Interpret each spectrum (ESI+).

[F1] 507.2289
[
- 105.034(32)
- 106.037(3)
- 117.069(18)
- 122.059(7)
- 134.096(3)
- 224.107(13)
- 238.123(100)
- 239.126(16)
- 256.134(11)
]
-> [M+H]+, C32H30N2O4, O=C(NC(COC(=O)C(Cc1ccccc1)NC(=O)c1ccccc1)Cc1ccccc1)c1ccccc1, Asperphenamate [level 2]. Belongs to Organic acids and derivatives > Carboxylic acids and derivatives. Retention 297 s.

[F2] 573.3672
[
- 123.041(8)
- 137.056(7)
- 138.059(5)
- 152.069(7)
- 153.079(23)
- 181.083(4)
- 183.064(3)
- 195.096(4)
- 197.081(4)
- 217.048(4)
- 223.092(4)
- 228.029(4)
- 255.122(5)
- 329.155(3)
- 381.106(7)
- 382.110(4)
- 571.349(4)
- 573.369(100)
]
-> Unassigned. Retention 299 s.

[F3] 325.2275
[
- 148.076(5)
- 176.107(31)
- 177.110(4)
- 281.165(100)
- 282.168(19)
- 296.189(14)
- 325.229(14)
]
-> The ion is C21H29N2O+. Class: Benzene and substituted derivatives. Retention 312 s.

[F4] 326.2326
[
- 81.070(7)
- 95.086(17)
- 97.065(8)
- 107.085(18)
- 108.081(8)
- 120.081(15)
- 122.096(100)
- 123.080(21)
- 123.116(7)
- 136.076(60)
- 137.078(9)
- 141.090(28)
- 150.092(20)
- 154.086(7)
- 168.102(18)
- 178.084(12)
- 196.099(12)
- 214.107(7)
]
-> C18H32NO4+; most likely C18H31NO4 as [M+H]+. No structure assigned. Retention 317 s.

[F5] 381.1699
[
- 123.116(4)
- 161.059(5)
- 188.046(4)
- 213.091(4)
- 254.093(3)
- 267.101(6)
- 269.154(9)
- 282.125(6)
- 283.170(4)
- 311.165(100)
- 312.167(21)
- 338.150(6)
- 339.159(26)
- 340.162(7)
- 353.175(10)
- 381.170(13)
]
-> The ion is C23H25O5+. Retention 324 s.

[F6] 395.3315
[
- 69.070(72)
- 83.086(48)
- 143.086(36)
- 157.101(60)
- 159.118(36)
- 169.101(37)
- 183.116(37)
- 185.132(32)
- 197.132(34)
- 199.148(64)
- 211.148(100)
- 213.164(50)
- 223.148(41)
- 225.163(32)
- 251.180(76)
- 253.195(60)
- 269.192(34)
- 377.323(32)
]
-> The ion is C28H43O+. Class: Steroids and steroid derivatives. Retention 354 s.
Candidates, with the chance of each: 0.17 Cerevisterol, CC(C)C(C)C=CC(C)C1CCC2C3=CC(O)C4(O)CC(O)CCC4(C)C3CCC21C as [M+H-2H2O]+ | 0.14 ergosta-5,7,22,24(28)-tetraen-3beta-ol, C=C(C=CC(C)C1CCC2C3=CC=C4CC(O)CCC4(C)C3CCC21C)C(C)C as [M+H]+ | 0.06 2beta,3beta,12alpha-trihydroxyergosta-7,22-diene, CC(C)C(C)C=CC(C)C1CCC2C3=CCC4CC(O)C(O)CC4(C)C3CC(O)C21C as [M+H-2H2O]+ | 0.63 other

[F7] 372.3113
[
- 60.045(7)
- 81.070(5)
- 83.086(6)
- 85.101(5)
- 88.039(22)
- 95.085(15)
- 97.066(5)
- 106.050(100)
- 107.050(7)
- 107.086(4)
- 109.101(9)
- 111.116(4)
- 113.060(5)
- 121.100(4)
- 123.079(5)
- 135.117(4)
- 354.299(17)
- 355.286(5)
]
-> Tentative: Ser-C18:0 (C21H41NO4, [M+H]+), CCCCCCCCCCCCCCCCCC(=O)NC(CO)C(=O)O, or a close isomer. The spectrum does not place double bonds or branches. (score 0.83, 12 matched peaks). Retention 355 s.

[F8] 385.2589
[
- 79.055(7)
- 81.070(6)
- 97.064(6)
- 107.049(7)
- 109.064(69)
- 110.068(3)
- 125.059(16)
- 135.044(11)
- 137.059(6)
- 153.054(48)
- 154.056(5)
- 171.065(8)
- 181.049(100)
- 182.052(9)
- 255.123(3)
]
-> C21H37O6+; most likely C21H36O6 as [M+H]+. No structure assigned. Retention 357 s.
Candidates for C21H36O6 [M+H]+, with the chance of each: 0.22 tributyl cyclohexane-1,2,3-tricarboxylate, CCCCOC(=O)C1CCCC(C(=O)OCCCC)C1C(=O)OCCCC | 0.15 tributyl cyclohexane-1,2,4-tricarboxylate, CCCCOC(=O)C1CCC(C(=O)OCCCC)C(C(=O)OCCCC)C1 | 0.09 tris(2-methylpropyl) cyclohexane-1,2,3-tricarboxylate, CC(C)COC(=O)C1CCCC(C(=O)OCC(C)C)C1C(=O)OCC(C)C | 0.06 tributyl cyclohexane-1,3,5-tricarboxylate, CCCCOC(=O)C1CC(C(=O)OCCCC)CC(C(=O)OCCCC)C1 | 0.06 tris(2-methylpropyl) cyclohexane-1,2,4-tricarboxylate, CC(C)COC(=O)C1CCC(C(=O)OCC(C)C)C(C(=O)OCC(C)C)C1 | 0.42 other

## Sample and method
Listed for the study as a whole: Acremonium antarcticum, Acremonium blochii, Acremonium furcatum, Acremonium persicinum
Acquired on: impact HD
Study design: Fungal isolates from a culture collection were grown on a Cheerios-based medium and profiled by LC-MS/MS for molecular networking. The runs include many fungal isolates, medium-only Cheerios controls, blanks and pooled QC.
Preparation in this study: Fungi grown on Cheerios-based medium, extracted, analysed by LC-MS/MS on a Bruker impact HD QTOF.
Medium: Cheerios-based medium
Method: LC-MS/MS, Bruker impact HD
Project: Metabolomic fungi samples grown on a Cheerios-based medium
